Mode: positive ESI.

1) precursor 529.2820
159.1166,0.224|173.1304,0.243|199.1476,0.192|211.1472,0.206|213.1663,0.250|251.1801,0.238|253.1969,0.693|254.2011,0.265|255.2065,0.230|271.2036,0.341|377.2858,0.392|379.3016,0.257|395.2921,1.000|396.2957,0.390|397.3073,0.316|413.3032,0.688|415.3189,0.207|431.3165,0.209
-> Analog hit: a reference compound | CC(CCCC(C)(O)COS(=O)(=O)O)C1CCC2C3C(O)CC4CC(O)CCC4(C)C3CC(O)C12C | [M+H-H2O]+ | delta +13.9793 | +O -H2. That gives C27H45O8S+. The formula is firmer than the structure. tR 257 s.
Peak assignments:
- 431.3165 C27H43O4+ (loss of H2O4S)
- 271.2036 C19H27O+
- 213.1663 C13H25S+
- 199.1476 C15H19+
- 159.1166 C12H15+

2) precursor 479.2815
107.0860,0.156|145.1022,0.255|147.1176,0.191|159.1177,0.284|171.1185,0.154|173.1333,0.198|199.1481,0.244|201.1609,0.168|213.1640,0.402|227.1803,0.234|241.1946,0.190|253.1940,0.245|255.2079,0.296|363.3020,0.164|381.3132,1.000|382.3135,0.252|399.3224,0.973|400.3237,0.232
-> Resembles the [M+H-2H2O]+ spectrum of CARP toxin (CC(CCCC(CO)COS(=O)(=O)O)C1CCC2C3C(O)CC4CC(O)CCC4(C)C3CC(O)C12C, m/z 497.2931); the precursor differs by -H2O. That gives C27H43O5S+. The scaffold is a hypothesis. tR 273 s.
Peak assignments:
- 399.3224 C27H43O2+ (loss of SO3)
- 381.3132 C27H41O+ (loss of H2O4S)
- 255.2079 C19H27+
- 253.1940 C19H25+
- 241.1946 C18H25+
- 213.1640 C16H21+
- 199.1481 C15H19+
- 173.1333 C13H17+
- 171.1185 C10H19S+
- 159.1177 C12H15+
- 147.1176 C11H15+
- 145.1022 C11H13+
- 107.0860 C8H11+

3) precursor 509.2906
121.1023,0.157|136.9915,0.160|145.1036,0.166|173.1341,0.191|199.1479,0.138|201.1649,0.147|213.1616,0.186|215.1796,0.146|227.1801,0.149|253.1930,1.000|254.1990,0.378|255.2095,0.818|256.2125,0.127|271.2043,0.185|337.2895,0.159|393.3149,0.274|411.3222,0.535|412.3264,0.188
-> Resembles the [M+H-2H2O]+ spectrum of a known compound (CC(CCCC(C)(O)COS(=O)(=O)O)C1CCC2C3C(O)CC4CC(O)CCC4(C)C3CC(O)C12C, m/z 497.2931); the precursor differs by +C. That gives C28H45O6S+. The formula is firmer than the structure. tR 285 s.
Peak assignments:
- 411.3222 C28H43O2+ (loss of H2O4S)
- 393.3149 C25H45OS+ (loss of C3O5)
- 255.2095 C19H27+
- 253.1930 C19H25+
- 227.1801 C17H23+
- 215.1796 C16H23+
- 213.1616 C16H21+
- 199.1479 C15H19+
- 173.1341 C10H21S+
- 145.1036 C8H17S+
- 121.1023 C9H13+

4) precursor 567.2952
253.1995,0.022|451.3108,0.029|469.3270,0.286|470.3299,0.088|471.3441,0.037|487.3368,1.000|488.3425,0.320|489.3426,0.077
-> Likely formula C28H48O8S ([M+Na]+, ion C28H48NaO8S+). Likely class: Steroids and steroid derivatives. (p = 0.98). tR 288 s.
Peak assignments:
- 487.3368 C28H48NaO5+ (loss of SO3)
- 469.3270 C28H46NaO4+ (loss of H2O4S)

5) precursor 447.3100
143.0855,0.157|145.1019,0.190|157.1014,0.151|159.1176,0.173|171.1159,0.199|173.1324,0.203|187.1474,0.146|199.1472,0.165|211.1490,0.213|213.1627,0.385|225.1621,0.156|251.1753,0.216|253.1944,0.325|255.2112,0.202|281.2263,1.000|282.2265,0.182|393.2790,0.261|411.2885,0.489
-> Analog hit: Anhydroscymnol | CC(CCC1OCC1CO)C1CCC2C3C(O)CC4CC(O)CCC4(C)C3CC(O)C12C | [M+H-H2O]+ | delta +13.9793 | +O -H2. That gives C27H43O5+. Probably CH2 oxidized to a carbonyl; the site is not known. The formula is firmer than the structure. tR 295 s.
Peak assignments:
- 411.2885 C27H39O3+ (loss of 2 H2O)
- 393.2790 C27H37O2+ (loss of 3 H2O)
- 281.2263 C21H29+ (loss of C6H14O5)
- 255.2112 C19H27+ (loss of C8H16O5)
- 253.1944 C19H25+ (loss of C8H18O5)
- 225.1621 C17H21+
- 213.1627 C16H21+
- 211.1490 C16H19+
- 199.1472 C15H19+
- 187.1474 C14H19+
- 173.1324 C13H17+
- 171.1159 C13H15+
- 159.1176 C12H15+
- 157.1014 C12H13+
- 145.1019 C11H13+
- 143.0855 C11H11+

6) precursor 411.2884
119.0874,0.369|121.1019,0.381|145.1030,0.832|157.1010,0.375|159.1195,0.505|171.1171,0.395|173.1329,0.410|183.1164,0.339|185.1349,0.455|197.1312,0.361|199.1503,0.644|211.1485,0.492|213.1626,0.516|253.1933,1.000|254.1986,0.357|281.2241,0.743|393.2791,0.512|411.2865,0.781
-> Ion formula C27H39O3+; adduct and structure open. (p = 0.96). tR 295 s.
Peak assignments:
- 411.2865 C27H39O3+ precursor
- 393.2791 C27H37O2+ (loss of H2O)
- 281.2241 C21H29+ (loss of C6H10O3)
- 253.1933 C19H25+ (loss of C8H14O3)
- 213.1626 C16H21+ (loss of C11H18O3)
- 211.1485 C16H19+
- 197.1312 C15H17+
- 183.1164 C14H15+
- 173.1329 C13H17+
- 171.1171 C13H15+
- 157.1010 C12H13+
- 121.1019 C9H13+

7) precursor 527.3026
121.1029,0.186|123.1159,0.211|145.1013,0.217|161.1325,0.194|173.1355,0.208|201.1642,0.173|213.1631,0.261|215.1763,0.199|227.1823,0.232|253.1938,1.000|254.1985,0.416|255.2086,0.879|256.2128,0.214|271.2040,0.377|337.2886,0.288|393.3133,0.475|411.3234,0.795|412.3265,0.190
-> Ion formula C28H47O7S+; adduct and structure open. (p = 0.98). tR 299 s.
Peak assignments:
- 271.2040 C19H27O+
- 255.2086 C19H27+
- 253.1938 C19H25+
- 227.1823 C14H27S+
- 213.1631 C16H21+
- 201.1642 C15H21+
- 173.1355 C10H21S+
- 161.1325 C12H17+
- 145.1013 C11H13+
- 123.1159 C9H15+

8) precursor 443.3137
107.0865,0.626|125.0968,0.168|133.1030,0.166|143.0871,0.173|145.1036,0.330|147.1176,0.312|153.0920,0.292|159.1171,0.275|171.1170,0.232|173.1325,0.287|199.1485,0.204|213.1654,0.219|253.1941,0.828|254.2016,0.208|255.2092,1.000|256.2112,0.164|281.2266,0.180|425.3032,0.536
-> Level 3: related to the [M+H-2H2O]+ ion of Anhydroscymnol, CC(CCC1OCC1CO)C1CCC2C3C(O)CC4CC(O)CCC4(C)C3CC(O)C12C, with +CO (+27.9949 Da). Ion formula C28H43O4+. The formula is firmer than the structure. tR 306 s.
Peak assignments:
- 425.3032 C28H41O3+ (loss of H2O)
- 281.2266 C21H29+ (loss of C7H14O4)
- 255.2092 C19H27+ (loss of C9H16O4)
- 253.1941 C19H25+ (loss of C9H18O4)
- 213.1654 C16H21+
- 199.1485 C15H19+
- 173.1325 C13H17+
- 171.1170 C13H15+
- 159.1171 C12H15+
- 147.1176 C11H15+
- 107.0865 C8H11+

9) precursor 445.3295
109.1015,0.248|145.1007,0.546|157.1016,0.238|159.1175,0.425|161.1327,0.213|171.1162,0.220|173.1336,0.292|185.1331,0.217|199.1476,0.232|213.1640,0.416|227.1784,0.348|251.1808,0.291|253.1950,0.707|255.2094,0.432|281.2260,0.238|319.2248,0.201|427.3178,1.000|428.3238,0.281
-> Ion formula C28H45O4+; adduct and structure open. (p = 1.00). tR 311 s.
Peak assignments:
- 427.3178 C28H43O3+ (loss of H2O)
- 319.2248 C20H31O3+ (loss of C8H14O)
- 281.2260 C21H29+ (loss of C7H16O4)
- 255.2094 C19H27+ (loss of C9H18O4)
- 253.1950 C19H25+ (loss of C9H20O4)
- 227.1784 C17H23+
- 213.1640 C16H21+
- 199.1476 C15H19+
- 185.1331 C14H17+
- 173.1336 C13H17+
- 171.1162 C13H15+
- 161.1327 C12H17+
- 159.1175 C12H15+
- 157.1016 C12H13+
- 145.1007 C11H13+
- 109.1015 C8H13+

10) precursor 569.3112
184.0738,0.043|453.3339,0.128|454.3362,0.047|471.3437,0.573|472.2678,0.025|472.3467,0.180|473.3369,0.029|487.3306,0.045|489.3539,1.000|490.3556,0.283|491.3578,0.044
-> Likely formula C28H50O8S ([M+Na]+, ion C28H50NaO8S+). Likely class: Steroids and steroid derivatives. (p = 0.91). tR 312 s.
Peak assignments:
- 489.3539 C28H50NaO5+ (loss of SO3)
- 471.3437 C28H48NaO4+ (loss of H2O4S)
- 453.3339 C25H50NaO3S+ (loss of C3O5)

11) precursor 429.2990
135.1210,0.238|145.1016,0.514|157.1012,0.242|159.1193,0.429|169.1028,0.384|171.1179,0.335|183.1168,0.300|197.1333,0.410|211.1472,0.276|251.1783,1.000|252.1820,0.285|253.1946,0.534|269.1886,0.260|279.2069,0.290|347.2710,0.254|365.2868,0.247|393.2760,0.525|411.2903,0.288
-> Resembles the [M+H-2H2O]+ spectrum of Varanic acid (CC(CCC(O)C(C)C(=O)O)C1CCC2C3C(O)CC4CC(O)CCC4(C)C3CC(O)C12C, m/z 431.3156); the precursor differs by -H2. That gives C27H41O4+. The formula is firmer than the structure. tR 323 s.
Peak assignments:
- 411.2903 C27H39O3+ (loss of H2O)
- 393.2760 C27H37O2+ (loss of 2 H2O)
- 253.1946 C19H25+ (loss of C8H16O4)
- 251.1783 C19H23+ (loss of C8H18O4)
- 211.1472 C16H19+
- 197.1333 C15H17+
- 183.1168 C14H15+
- 171.1179 C13H15+
- 157.1012 C12H13+
- 145.1016 C11H13+

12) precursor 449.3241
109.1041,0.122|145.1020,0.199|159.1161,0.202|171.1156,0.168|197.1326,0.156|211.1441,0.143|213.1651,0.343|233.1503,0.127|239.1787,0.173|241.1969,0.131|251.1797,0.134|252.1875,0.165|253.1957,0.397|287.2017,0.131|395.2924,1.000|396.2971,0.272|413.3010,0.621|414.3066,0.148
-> Ion formula C27H45O5+; adduct and structure open. (p = 1.00). tR 328 s.
Peak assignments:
- 413.3010 C27H41O3+ (loss of 2 H2O)
- 395.2924 C27H39O2+ (loss of 3 H2O)
- 287.2017 C19H27O2+ (loss of C8H18O3)
- 241.1969 C18H25+
- 239.1787 C18H23+
- 213.1651 C16H21+
- 197.1326 C15H17+
- 171.1156 C13H15+
- 159.1161 C12H15+
- 145.1020 C11H13+
Possible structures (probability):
- CC(CCCC(C)C1C(O)CC2C3C(O)CC4CC(O)CCC4(C)C3CC(O)C21C)C(=O)O as [M+H-H2O]+ (13%)
- C=CCC1C(O)C2C(CC(O)C3(C)C(C(C)CCC(=O)O)CCC23)C2(C)CCC(O)CC12 as [M+H]+ (4%)
- not listed (83%)

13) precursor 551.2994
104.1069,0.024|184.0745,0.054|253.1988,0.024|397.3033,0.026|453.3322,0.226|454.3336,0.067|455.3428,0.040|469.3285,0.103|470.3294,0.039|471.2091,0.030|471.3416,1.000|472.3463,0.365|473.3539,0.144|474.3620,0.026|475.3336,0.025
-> Likely formula C28H48O7S ([M+Na]+, ion C28H48NaO7S+). Likely class: Steroids and steroid derivatives. (p = 0.97). tR 328 s.
Peak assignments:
- 471.3416 C28H48NaO4+ (loss of SO3)
- 469.3285 C28H46NaO4+ (loss of H2O3S)
- 453.3322 C28H46NaO3+ (loss of H2O4S)

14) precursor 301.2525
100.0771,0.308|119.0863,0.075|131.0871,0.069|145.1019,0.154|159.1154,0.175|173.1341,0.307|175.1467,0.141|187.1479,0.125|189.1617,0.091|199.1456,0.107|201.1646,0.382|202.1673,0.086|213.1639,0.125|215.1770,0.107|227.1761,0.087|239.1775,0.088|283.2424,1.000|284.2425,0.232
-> Ion formula C21H33O+; adduct and structure open. (p = 0.98). tR 334 s.
Peak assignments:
- 283.2424 C21H31+ (loss of H2O)
- 239.1775 C18H23+ (loss of C3H10O)
- 215.1770 C16H23+ (loss of C5H10O)
- 213.1639 C16H21+ (loss of C5H12O)
- 201.1646 C15H21+ (loss of C6H12O)
- 189.1617 C14H21+ (loss of C7H12O)
- 187.1479 C14H19+ (loss of C7H14O)
- 175.1467 C13H19+ (loss of C8H14O)
- 159.1154 C12H15+ (loss of C9H18O)
- 145.1019 C11H13+ (loss of C10H20O)
- 119.0863 C9H11+ (loss of C12H22O)

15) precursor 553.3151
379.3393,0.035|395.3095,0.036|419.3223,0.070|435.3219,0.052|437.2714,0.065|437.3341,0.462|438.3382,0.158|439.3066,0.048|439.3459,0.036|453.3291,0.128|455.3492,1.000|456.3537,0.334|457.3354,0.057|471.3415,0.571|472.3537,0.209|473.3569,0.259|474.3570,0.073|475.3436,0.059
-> Likely formula C28H50O7S ([M+Na]+, ion C28H50NaO7S+). (p = 0.93). tR 336 s.
Peak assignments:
- 473.3569 C28H50NaO4+ (loss of SO3)
- 471.3415 C28H48NaO4+ (loss of H2O3S)
- 455.3492 C28H48NaO3+ (loss of H2O4S)
- 435.3219 C25H48NaO2S+ (loss of C3H2O5)
- 419.3223 C23H47O4S+ (loss of C5H3NaO3)

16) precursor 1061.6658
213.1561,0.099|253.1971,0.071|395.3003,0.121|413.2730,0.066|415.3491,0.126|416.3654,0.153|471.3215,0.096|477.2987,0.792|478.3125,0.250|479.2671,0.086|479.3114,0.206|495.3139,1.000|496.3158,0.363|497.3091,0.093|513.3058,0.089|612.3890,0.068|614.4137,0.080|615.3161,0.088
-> Ion formula C56H101O14S2+; adduct and structure open. Likely class: Steroids and steroid derivatives. Another ion of the same compound would help confirm this. (p = 0.91). tR 342 s.
Peak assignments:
- 479.3114 C31H43O4+
- 471.3215 C33H43O2+

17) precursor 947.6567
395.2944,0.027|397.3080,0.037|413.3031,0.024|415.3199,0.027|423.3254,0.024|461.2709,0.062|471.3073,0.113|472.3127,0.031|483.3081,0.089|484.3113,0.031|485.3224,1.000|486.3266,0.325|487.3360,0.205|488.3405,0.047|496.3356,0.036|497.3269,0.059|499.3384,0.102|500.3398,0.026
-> Ion formula C56H92NaO10+; adduct and structure open. (p = 1.00). tR 352 s.

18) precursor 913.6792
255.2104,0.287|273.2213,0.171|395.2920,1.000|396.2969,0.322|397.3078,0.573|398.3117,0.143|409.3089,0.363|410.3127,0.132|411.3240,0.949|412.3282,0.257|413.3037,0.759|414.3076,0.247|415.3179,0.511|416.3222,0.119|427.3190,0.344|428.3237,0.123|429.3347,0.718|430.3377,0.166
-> No annotation. tR 354 s.

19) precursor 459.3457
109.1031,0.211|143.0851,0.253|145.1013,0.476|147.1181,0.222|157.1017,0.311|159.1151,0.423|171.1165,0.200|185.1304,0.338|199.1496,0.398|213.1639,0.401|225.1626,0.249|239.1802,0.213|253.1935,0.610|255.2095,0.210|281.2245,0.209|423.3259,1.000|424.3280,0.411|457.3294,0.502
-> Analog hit: 5beta-Bufol | CC(CCCC(C)(O)CO)C1CCC2C3C(O)CC4CC(O)CCC4(C)C3CC(O)C12C | [M+H-2H2O]+ | delta +42.0106 | +C2H2O. That gives C29H47O4+. The formula is firmer than the structure. tR 357 s.
Peak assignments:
- 423.3259 C29H43O2+ (loss of 2 H2O)
- 281.2245 C21H29+ (loss of C8H18O4)
- 255.2095 C19H27+
- 253.1935 C19H25+
- 239.1802 C18H23+
- 225.1626 C17H21+
- 213.1639 C16H21+
- 199.1496 C15H19+
- 185.1304 C14H17+
- 171.1165 C13H15+
- 159.1151 C12H15+
- 157.1017 C12H13+
- 147.1181 C11H15+
- 145.1013 C11H13+
- 143.0851 C11H11+

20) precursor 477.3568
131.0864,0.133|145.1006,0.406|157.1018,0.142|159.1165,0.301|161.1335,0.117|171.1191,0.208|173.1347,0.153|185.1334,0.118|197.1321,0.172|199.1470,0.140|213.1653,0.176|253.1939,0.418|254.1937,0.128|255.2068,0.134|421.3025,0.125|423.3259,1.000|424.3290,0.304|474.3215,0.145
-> Level 3: related to the [M+H-H2O]+ ion of 5beta-Cholestane-3alpha,7alpha,12alpha,26-tetrol, CC(CO)CCCC(C)C1CCC2C3C(O)CC4CC(O)CCC4(C)C3CC(O)C12C, with +C2H2O2 (+58.0055 Da). Ion formula C29H49O5+. The scaffold is a hypothesis. tR 357 s.
Peak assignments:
- 423.3259 C29H43O2+ (loss of 3 H2O)
- 253.1939 C19H25+
- 213.1653 C16H21+
- 199.1470 C15H19+
- 197.1321 C15H17+
- 185.1334 C14H17+
- 159.1165 C12H15+
- 157.1018 C12H13+
- 145.1006 C11H13+
- 131.0864 C10H11+

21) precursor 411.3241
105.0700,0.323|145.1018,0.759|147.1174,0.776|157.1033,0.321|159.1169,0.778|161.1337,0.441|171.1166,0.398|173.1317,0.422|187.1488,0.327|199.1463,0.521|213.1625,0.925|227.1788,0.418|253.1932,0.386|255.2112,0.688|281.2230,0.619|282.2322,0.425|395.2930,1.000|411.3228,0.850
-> Tentative composition C28H43O2+. Another ion of the same compound would help confirm this. (p = 0.67). tR 362 s.
Peak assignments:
- 411.3228 C28H43O2+ precursor
- 395.2930 C27H39O2+ (loss of CH4)
- 255.2112 C19H27+ (loss of C9H16O2)
- 253.1932 C19H25+ (loss of C9H18O2)
- 227.1788 C17H23+ (loss of C11H20O2)
- 213.1625 C16H21+ (loss of C12H22O2)
- 199.1463 C15H19+
- 187.1488 C14H19+
- 173.1317 C13H17+
- 171.1166 C13H15+
- 161.1337 C12H17+
- 159.1169 C12H15+
- 147.1174 C11H15+
- 145.1018 C11H13+
- 105.0700 C8H9+

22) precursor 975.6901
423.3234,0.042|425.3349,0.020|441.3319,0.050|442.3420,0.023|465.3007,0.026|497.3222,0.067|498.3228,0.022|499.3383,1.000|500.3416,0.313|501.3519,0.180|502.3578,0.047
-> Ion formula C58H96NaO10+; adduct and structure open. Likely class: Steroids and steroid derivatives. Another ion of the same compound would help confirm this. (p = 0.90). tR 367 s.

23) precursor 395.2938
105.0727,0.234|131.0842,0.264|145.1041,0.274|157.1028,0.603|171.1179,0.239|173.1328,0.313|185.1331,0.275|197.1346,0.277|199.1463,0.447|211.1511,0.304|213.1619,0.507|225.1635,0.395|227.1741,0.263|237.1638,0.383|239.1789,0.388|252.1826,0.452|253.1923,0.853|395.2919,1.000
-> Ion formula C27H39O2+; adduct and structure open. (p = 1.00). tR 373 s.
Peak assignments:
- 395.2919 C27H39O2+ precursor
- 253.1923 C19H25+ (loss of C8H14O2)
- 239.1789 C18H23+ (loss of C9H16O2)
- 237.1638 C18H21+ (loss of C9H18O2)
- 225.1635 C17H21+ (loss of C10H18O2)
- 213.1619 C16H21+ (loss of C11H18O2)
- 199.1463 C15H19+ (loss of C12H20O2)
- 185.1331 C14H17+
- 173.1328 C13H17+
- 171.1179 C13H15+
- 131.0842 C10H11+

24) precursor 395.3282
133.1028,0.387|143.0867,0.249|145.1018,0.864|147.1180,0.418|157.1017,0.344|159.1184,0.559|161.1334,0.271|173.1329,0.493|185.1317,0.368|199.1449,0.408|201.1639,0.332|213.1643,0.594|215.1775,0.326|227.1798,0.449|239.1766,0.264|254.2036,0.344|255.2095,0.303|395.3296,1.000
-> Ion formula C28H43O+; adduct and structure open. (p = 1.00). tR 378 s.
Peak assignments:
- 395.3296 C28H43O+ precursor
- 255.2095 C19H27+ (loss of C9H16O)
- 227.1798 C17H23+ (loss of C11H20O)
- 215.1775 C16H23+ (loss of C12H20O)
- 213.1643 C16H21+ (loss of C12H22O)
- 201.1639 C15H21+ (loss of C13H22O)
- 185.1317 C14H17+
- 173.1329 C13H17+
- 161.1334 C12H17+
- 157.1017 C12H13+
- 147.1180 C11H15+
- 145.1018 C11H13+
- 143.0867 C11H11+

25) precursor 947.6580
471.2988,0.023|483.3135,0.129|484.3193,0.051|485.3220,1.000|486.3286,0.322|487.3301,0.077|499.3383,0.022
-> Ion formula C56H92NaO10+; adduct and structure open. (p = 1.00). tR 385 s.

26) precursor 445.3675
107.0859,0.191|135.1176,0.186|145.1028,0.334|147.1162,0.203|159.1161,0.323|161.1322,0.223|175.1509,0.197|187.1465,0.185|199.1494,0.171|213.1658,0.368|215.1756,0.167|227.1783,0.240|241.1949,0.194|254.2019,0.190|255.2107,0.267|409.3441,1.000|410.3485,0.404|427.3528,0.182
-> Ion formula C29H49O3+; adduct and structure open. (p = 0.99). tR 396 s.
Peak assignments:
- 427.3528 C29H47O2+ (loss of H2O)
- 409.3441 C29H45O+ (loss of 2 H2O)
- 255.2107 C19H27+ (loss of C10H22O3)
- 241.1949 C18H25+
- 227.1783 C17H23+
- 199.1494 C15H19+
- 187.1465 C14H19+
- 161.1322 C12H17+
- 159.1161 C12H15+
- 147.1162 C11H15+
- 135.1176 C10H15+
- 107.0859 C8H11+

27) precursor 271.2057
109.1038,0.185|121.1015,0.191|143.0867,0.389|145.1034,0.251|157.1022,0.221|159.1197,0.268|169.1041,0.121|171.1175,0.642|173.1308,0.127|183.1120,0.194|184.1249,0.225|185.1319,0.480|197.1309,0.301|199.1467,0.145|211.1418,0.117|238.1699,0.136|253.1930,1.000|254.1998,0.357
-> Ion formula C19H27O+; adduct and structure open. (p = 1.00). tR 407 s.
Peak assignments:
- 253.1930 C19H25+ (loss of H2O)
- 199.1467 C15H19+ (loss of C4H8O)
- 197.1309 C15H17+ (loss of C4H10O)
- 185.1319 C14H17+ (loss of C5H10O)
- 173.1308 C13H17+ (loss of C6H10O)
- 171.1175 C13H15+ (loss of C6H12O)
- 157.1022 C12H13+ (loss of C7H14O)
- 143.0867 C11H11+ (loss of C8H16O)
- 121.1015 C9H13+ (loss of C10H14O)

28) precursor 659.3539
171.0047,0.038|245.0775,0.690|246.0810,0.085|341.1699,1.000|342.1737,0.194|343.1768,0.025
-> Ion formula C38H52NaO8+; adduct and structure open. (p = 0.98). tR 415 s.
Peak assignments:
- 341.1699 C19H26NaO4+
- 245.0775 C12H14NaO4+

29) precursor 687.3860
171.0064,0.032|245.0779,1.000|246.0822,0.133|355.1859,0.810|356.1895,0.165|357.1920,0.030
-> Ion formula C40H56NaO8+; adduct and structure open. (p = 0.97). tR 430 s.
Peak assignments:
- 355.1859 C20H28NaO4+
- 245.0779 C12H14NaO4+

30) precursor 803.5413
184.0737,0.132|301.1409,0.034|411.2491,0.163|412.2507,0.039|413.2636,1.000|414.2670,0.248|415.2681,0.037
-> Ion formula C48H76NaO8+; adduct and structure open. (p = 1.00). tR 487 s.
Peak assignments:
- 413.2636 C24H38NaO4+

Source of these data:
Source given for the study: animalia
Instrument: maXis
Preparation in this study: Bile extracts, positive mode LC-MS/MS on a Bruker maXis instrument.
This injection: material: bile; method: positive mode LC-MS/MS, maXis
Data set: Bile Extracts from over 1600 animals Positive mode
